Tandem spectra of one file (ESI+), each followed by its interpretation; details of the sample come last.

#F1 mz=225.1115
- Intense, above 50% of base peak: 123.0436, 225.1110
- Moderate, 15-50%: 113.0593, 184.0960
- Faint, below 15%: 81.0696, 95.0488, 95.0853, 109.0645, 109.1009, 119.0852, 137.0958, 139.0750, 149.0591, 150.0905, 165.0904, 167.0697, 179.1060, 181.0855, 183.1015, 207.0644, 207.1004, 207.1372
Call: Ion C12H17O4+, likely [M+H]+ of C12H16O4; structure open. Confidence 0.93. It comes off at 4.8 min.
Peak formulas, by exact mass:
- 225.1110: C12H17O4+ precursor
- 207.1004: C12H15O3+ (loss of H2O)
- 183.1015: C10H15O3+ (loss of C2H2O)
- 181.0855: C10H13O3+ (loss of C2H4O)
- 179.1060: C11H15O2+ (loss of CH2O2)
- 167.0697: C9H11O3+ (loss of C3H6O)
- 165.0904: C10H13O2+ (loss of C2H4O2)
- 149.0591: C9H9O2+ (loss of C3H8O2)
- 139.0750: C8H11O2+ (loss of C4H6O2)
- 137.0958: C9H13O+ (loss of C3H4O3)
- 123.0436: C7H7O2+
- 119.0852: C9H11+
- 113.0593: C6H9O2+
- 109.1009: C8H13+
- 109.0645: C7H9O+
- 95.0853: C7H11+
- 95.0488: C6H7O+
- 81.0696: C6H9+

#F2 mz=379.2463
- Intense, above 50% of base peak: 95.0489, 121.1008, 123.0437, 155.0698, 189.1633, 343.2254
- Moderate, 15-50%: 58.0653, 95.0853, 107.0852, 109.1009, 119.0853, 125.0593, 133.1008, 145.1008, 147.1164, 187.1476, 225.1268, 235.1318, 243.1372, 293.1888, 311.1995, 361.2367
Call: Composition C22H35O5+; not identified further. Class: Prenol lipids. Confidence 1.00. It comes off at 4.8 min.
Peak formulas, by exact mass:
- 361.2367: C22H33O4+ (loss of H2O)
- 343.2254: C22H31O3+ (loss of 2 H2O)
- 311.1995: C21H27O2+ (loss of CH8O3)
- 293.1888: C21H25O+ (loss of CH10O4)
- 235.1318: C14H19O3+
- 189.1633: C14H21+
- 187.1476: C14H19+
- 155.0698: C8H11O3+
- 147.1164: C11H15+
- 145.1008: C11H13+
- 133.1008: C10H13+
- 125.0593: C7H9O2+
- 123.0437: C7H7O2+
- 119.0853: C9H11+
- 109.1009: C8H13+
- 107.0852: C8H11+
- 95.0853: C7H11+
- 95.0489: C6H7O+

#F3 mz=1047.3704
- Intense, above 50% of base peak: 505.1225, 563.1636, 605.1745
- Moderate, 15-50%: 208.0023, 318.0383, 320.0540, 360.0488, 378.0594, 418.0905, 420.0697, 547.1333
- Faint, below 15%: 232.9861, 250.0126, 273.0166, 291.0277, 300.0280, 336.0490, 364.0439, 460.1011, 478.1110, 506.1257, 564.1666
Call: Unassigned. It comes off at 4.8 min.

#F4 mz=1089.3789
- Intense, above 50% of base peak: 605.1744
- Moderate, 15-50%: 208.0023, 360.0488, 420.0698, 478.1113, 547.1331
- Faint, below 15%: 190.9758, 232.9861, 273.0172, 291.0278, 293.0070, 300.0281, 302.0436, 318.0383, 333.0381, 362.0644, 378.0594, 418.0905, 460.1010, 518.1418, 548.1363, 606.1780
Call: No confident match or formula. It comes off at 4.7 min.

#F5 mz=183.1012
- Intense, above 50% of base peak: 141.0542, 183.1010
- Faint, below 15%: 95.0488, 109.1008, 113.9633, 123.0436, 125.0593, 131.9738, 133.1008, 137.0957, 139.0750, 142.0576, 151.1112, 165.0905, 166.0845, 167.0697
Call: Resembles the [M+H]+ spectrum of 2-Methyl-5-(prop-1-en-2-yl)cyclohex-3-enone (C=C(C)C1C=CC(C)C(=O)C1, m/z 151.1117); the precursor differs by +O2. So [M+H]+ of C10H14O3. The link is tentative. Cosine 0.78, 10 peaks. It comes off at 4.7 min.
Peak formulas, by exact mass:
- 183.1010: C10H15O3+ precursor
- 165.0905: C10H13O2+ (loss of H2O)
- 141.0542: C7H9O3+ (loss of C3H6)
- 139.0750: C8H11O2+ (loss of C2H4O)
- 125.0593: C7H9O2+ (loss of C3H6O)
- 123.0436: C7H7O2+ (loss of C3H8O)
- 109.1008: C8H13+ (loss of C2H2O3)
- 95.0488: C6H7O+ (loss of C4H8O2)

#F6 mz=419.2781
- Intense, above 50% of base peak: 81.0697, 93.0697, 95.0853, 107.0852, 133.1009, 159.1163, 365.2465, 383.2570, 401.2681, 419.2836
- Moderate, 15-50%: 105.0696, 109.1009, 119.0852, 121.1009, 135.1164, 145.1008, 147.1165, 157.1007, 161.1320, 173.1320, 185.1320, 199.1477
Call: No confident match or formula. It comes off at 4.8 min.

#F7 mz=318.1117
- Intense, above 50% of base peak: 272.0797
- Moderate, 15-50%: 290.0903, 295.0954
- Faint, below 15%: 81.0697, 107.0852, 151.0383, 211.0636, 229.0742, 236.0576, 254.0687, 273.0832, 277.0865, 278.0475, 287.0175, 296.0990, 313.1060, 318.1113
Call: No annotation. It comes off at 4.7 min.

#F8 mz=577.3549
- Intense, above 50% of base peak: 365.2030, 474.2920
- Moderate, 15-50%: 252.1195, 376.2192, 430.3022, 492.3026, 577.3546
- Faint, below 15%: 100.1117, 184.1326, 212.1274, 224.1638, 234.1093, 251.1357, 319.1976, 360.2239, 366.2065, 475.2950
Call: Ion C28H50N4NaO7+, likely [M+Na]+ of C28H50N4O7; structure open. Confidence 0.94. It comes off at 4.8 min.
Peak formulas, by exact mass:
- 577.3546: C28H50N4NaO7+ precursor
- 492.3026: C24H43N3NaO6+ (loss of C4H7NO)
- 474.2920: C24H41N3NaO5+
- 430.3022: C23H41N3NaO3+
- 376.2192: C18H31N3NaO4+
- 252.1195: C11H19NNaO4+
- 251.1357: C11H20N2NaO3+
- 234.1093: C11H17NNaO3+
- 212.1274: C11H18NO3+
- 184.1326: C10H18NO2+
- 100.1117: C6H14N+

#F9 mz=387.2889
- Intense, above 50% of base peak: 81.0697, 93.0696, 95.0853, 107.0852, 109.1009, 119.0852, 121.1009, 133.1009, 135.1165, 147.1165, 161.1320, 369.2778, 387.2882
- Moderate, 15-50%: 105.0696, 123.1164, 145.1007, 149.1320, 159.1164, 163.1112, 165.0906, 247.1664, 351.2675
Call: Composition C25H39O3+; not identified further. Class: Prenol lipids. Confidence 1.00. It comes off at 4.7 min.
Peak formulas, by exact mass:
- 387.2882: C25H39O3+ precursor
- 369.2778: C25H37O2+ (loss of H2O)
- 351.2675: C25H35O+ (loss of 2 H2O)
- 165.0906: C10H13O2+
- 163.1112: C11H15O+
- 161.1320: C12H17+
- 159.1164: C12H15+
- 149.1320: C11H17+
- 147.1165: C11H15+
- 145.1007: C11H13+
- 135.1165: C10H15+
- 133.1009: C10H13+
- 123.1164: C9H15+
- 119.0852: C9H11+
- 109.1009: C8H13+
- 107.0852: C8H11+
- 105.0696: C8H9+
- 95.0853: C7H11+
- 93.0696: C7H9+
- 81.0697: C6H9+

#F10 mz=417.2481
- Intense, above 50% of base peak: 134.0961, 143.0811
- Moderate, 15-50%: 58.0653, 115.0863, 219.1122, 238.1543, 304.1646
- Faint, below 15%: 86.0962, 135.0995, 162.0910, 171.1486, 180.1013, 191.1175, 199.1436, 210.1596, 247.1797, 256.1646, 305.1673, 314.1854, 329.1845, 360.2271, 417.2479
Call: Ion C22H33N4O4+, likely [M+H]+ of C22H32N4O4; structure open. Class: Carboxylic acids and derivatives. Confidence 1.00. It comes off at 4.6 min.
Peak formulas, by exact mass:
- 417.2479: C22H33N4O4+ precursor
- 329.1845: C19H25N2O3+ (loss of C3H8N2O)
- 314.1854: C18H24N3O2+
- 304.1646: C16H22N3O3+
- 256.1646: C12H22N3O3+
- 238.1543: C12H20N3O2+
- 219.1122: C12H15N2O2+
- 210.1596: C11H20N3O+
- 171.1486: C9H19N2O+
- 162.0910: C10H12NO+
- 143.0811: C6H11N2O2+
- 134.0961: C9H12N+
- 115.0863: C5H11N2O+
- 58.0653: C3H8N+
Ranked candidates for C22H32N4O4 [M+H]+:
- CC(C)CC1N=C(O)C(C)N(C)C(=O)CN=C(O)C(Cc2ccccc2)N(C)C1=O (0.14)
- CC(C)CC1NC(=O)C(Cc2ccccc2)N(C)C(=O)CNC(=O)C(C)N(C)C1=O (in silico) (0.03)
- something else (0.83)

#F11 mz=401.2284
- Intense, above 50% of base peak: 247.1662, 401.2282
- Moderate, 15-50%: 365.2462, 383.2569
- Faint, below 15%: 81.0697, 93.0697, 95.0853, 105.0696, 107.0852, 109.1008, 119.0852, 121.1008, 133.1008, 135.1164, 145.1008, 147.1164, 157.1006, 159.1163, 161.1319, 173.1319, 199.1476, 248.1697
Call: Ion C22H34NaO5+, likely [M+Na]+ of C22H34O5; structure open. Confidence 0.96. It comes off at 4.8 min.
Peak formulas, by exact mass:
- 401.2282: C22H34NaO5+ precursor
- 247.1662: C14H24NaO2+
- 199.1476: C15H19+
- 173.1319: C13H17+
- 161.1319: C12H17+
- 159.1163: C12H15+
- 157.1006: C12H13+
- 147.1164: C11H15+
- 145.1008: C11H13+
- 135.1164: C10H15+
- 133.1008: C10H13+
- 119.0852: C9H11+
- 109.1008: C8H13+
- 107.0852: C8H11+
- 105.0696: C8H9+
- 95.0853: C7H11+
- 93.0697: C7H9+
- 81.0697: C6H9+

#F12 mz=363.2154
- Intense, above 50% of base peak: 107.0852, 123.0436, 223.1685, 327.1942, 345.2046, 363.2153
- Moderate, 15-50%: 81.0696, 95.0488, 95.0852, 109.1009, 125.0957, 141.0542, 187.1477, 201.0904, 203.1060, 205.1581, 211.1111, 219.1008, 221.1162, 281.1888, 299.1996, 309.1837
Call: Composition C21H31O5+; not identified further. Class: Prenol lipids. Confidence 1.00. It comes off at 4.8 min.
Peak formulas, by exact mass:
- 363.2153: C21H31O5+ precursor
- 345.2046: C21H29O4+ (loss of H2O)
- 327.1942: C21H27O3+ (loss of 2 H2O)
- 309.1837: C21H25O2+ (loss of 3 H2O)
- 299.1996: C20H27O2+ (loss of CH2O2 + H2O)
- 281.1888: C20H25O+ (loss of CH6O4)
- 223.1685: C14H23O2+
- 221.1162: C13H17O3+
- 219.1008: C13H15O3+
- 205.1581: C14H21O+
- 203.1060: C13H15O2+
- 201.0904: C13H13O2+
- 187.1477: C14H19+
- 141.0542: C7H9O3+
- 125.0957: C8H13O+
- 123.0436: C7H7O2+
- 109.1009: C8H13+
- 107.0852: C8H11+
- 95.0852: C7H11+
- 95.0488: C6H7O+
- 81.0696: C6H9+

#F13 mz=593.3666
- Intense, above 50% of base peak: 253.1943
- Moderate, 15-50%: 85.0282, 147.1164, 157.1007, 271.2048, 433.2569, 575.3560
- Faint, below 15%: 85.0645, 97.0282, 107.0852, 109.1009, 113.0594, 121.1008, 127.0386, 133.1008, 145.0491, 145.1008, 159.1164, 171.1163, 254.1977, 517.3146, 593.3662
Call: Composition C33H53O9+; not identified further. Class: Steroids and steroid derivatives. Confidence 1.00. It comes off at 4.6 min.
Peak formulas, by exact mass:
- 593.3662: C33H53O9+ precursor
- 575.3560: C33H51O8+ (loss of H2O)
- 517.3146: C30H45O7+ (loss of C3H8O2)
- 433.2569: C25H37O6+
- 271.2048: C19H27O+
- 253.1943: C19H25+
- 171.1163: C13H15+
- 159.1164: C12H15+
- 157.1007: C12H13+
- 147.1164: C11H15+
- 145.1008: C11H13+
- 145.0491: C6H9O4+
- 133.1008: C10H13+
- 127.0386: C6H7O3+
- 113.0594: C6H9O2+
- 109.1009: C8H13+
- 107.0852: C8H11+
- 97.0282: C5H5O2+
- 85.0645: C5H9O+
- 85.0282: C4H5O2+

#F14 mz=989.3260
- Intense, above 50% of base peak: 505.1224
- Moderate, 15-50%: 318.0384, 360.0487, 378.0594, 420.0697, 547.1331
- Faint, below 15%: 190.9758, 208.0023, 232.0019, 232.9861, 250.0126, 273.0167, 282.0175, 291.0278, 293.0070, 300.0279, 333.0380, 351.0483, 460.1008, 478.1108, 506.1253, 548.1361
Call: Not annotated. It comes off at 4.7 min.

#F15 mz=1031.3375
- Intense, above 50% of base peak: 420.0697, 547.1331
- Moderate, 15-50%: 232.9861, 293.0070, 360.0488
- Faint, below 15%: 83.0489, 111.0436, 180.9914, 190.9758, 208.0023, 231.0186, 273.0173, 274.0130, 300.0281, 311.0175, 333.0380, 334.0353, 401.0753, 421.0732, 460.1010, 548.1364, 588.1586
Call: Unassigned. It comes off at 4.7 min.

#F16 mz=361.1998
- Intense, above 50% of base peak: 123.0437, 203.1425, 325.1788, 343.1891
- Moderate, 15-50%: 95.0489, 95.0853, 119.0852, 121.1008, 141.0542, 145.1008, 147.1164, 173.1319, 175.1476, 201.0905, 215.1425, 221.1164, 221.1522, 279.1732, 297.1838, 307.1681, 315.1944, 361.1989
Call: Composition C21H29O5+; not identified further. Class: Prenol lipids. Confidence 1.00. It comes off at 4.7 min.
Peak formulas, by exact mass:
- 361.1989: C21H29O5+ precursor
- 343.1891: C21H27O4+ (loss of H2O)
- 325.1788: C21H25O3+ (loss of 2 H2O)
- 315.1944: C20H27O3+ (loss of CH2O2)
- 307.1681: C21H23O2+ (loss of 3 H2O)
- 297.1838: C20H25O2+ (loss of CH2O2 + H2O)
- 279.1732: C20H23O+ (loss of CH6O4)
- 221.1522: C14H21O2+
- 221.1164: C13H17O3+
- 215.1425: C15H19O+
- 203.1425: C14H19O+
- 201.0905: C13H13O2+
- 175.1476: C13H19+
- 173.1319: C13H17+
- 147.1164: C11H15+
- 145.1008: C11H13+
- 141.0542: C7H9O3+
- 123.0437: C7H7O2+
- 119.0852: C9H11+
- 95.0853: C7H11+
- 95.0489: C6H7O+

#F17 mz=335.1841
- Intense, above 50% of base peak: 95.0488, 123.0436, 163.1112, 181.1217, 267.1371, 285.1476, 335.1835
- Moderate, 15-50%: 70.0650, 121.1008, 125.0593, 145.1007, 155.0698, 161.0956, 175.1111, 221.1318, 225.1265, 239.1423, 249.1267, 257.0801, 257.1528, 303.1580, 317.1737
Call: Precursor ion composition C19H27O5+; no structure assigned. It comes off at 4.8 min.
Peak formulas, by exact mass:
- 335.1835: C19H27O5+ precursor
- 317.1737: C19H25O4+ (loss of H2O)
- 303.1580: C18H23O4+ (loss of CH4O)
- 285.1476: C18H21O3+ (loss of CH6O2)
- 267.1371: C18H19O2+ (loss of CH8O3)
- 257.1528: C17H21O2+ (loss of C2H6O3)
- 249.1267: C18H17O+ (loss of CH10O4)
- 239.1423: C17H19O+ (loss of C2H8O4)
- 225.1265: C16H17O+
- 221.1318: C17H17+
- 181.1217: C11H17O2+
- 175.1111: C12H15O+
- 163.1112: C11H15O+
- 161.0956: C11H13O+
- 155.0698: C8H11O3+
- 145.1007: C11H13+
- 125.0593: C7H9O2+
- 123.0436: C7H7O2+
- 95.0488: C6H7O+

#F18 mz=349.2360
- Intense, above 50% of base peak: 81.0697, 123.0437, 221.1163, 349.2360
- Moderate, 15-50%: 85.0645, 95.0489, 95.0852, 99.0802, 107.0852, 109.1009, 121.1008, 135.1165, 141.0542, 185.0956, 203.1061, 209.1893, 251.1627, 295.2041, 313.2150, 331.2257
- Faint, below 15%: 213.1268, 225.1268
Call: Composition C21H33O4+; not identified further. Class: Prenol lipids. Confidence 1.00. It comes off at 4.8 min.
Peak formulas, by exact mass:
- 349.2360: C21H33O4+ precursor
- 331.2257: C21H31O3+ (loss of H2O)
- 313.2150: C21H29O2+ (loss of 2 H2O)
- 295.2041: C21H27O+ (loss of 3 H2O)
- 251.1627: C15H23O3+ (loss of C6H10O)
- 221.1163: C13H17O3+
- 209.1893: C14H25O+
- 203.1061: C13H15O2+
- 185.0956: C13H13O+
- 141.0542: C7H9O3+
- 135.1165: C10H15+
- 123.0437: C7H7O2+
- 109.1009: C8H13+
- 107.0852: C8H11+
- 99.0802: C6H11O+
- 95.0852: C7H11+
- 95.0489: C6H7O+
- 85.0645: C5H9O+
- 81.0697: C6H9+

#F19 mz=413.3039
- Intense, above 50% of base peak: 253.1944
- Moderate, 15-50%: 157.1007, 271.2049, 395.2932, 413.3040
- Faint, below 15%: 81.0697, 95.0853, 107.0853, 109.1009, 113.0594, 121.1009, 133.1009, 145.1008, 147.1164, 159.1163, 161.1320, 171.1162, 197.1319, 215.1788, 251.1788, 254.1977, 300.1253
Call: Composition C27H41O3+; not identified further. Class: Steroids and steroid derivatives. Confidence 0.99. It comes off at 4.8 min.
Peak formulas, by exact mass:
- 413.3040: C27H41O3+ precursor
- 395.2932: C27H39O2+ (loss of H2O)
- 271.2049: C19H27O+
- 253.1944: C19H25+
- 251.1788: C19H23+
- 215.1788: C16H23+
- 197.1319: C15H17+
- 171.1162: C13H15+
- 161.1320: C12H17+
- 159.1163: C12H15+
- 157.1007: C12H13+
- 147.1164: C11H15+
- 145.1008: C11H13+
- 133.1009: C10H13+
- 113.0594: C6H9O2+
- 109.1009: C8H13+
- 107.0853: C8H11+
- 95.0853: C7H11+
- 81.0697: C6H9+

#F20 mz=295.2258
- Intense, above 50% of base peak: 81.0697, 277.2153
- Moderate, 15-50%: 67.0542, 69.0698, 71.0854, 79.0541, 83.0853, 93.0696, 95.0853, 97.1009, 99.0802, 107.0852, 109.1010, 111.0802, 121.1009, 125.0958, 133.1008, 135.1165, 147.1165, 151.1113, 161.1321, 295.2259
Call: C18H30O3, seen as [M+H]+: FA 18:3;O. (fatty acid). It comes off at 4.6 min.
Peak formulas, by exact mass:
- 295.2259: C18H31O3+ precursor
- 277.2153: C18H29O2+ (loss of H2O)
- 161.1321: C12H17+
- 151.1113: C10H15O+
- 147.1165: C11H15+
- 135.1165: C10H15+
- 133.1008: C10H13+
- 125.0958: C8H13O+
- 109.1010: C8H13+
- 107.0852: C8H11+
- 99.0802: C6H11O+
- 97.1009: C7H13+
- 95.0853: C7H11+
- 93.0696: C7H9+
- 83.0853: C6H11+
- 81.0697: C6H9+
- 79.0541: C6H7+
- 71.0854: C5H11+
- 69.0698: C5H9+
- 67.0542: C5H7+

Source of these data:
Organism: Alternaria
Acquired on: Q Exactive
Preparation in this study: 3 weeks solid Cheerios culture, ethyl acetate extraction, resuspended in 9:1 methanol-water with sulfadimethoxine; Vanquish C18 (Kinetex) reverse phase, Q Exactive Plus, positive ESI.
Material: fungal culture extract
Method: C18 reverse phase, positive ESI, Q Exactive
Time: 3 weeks
Extract: ethyl acetate
Data set: Chemical and Genetic Fungal Diversity
Repository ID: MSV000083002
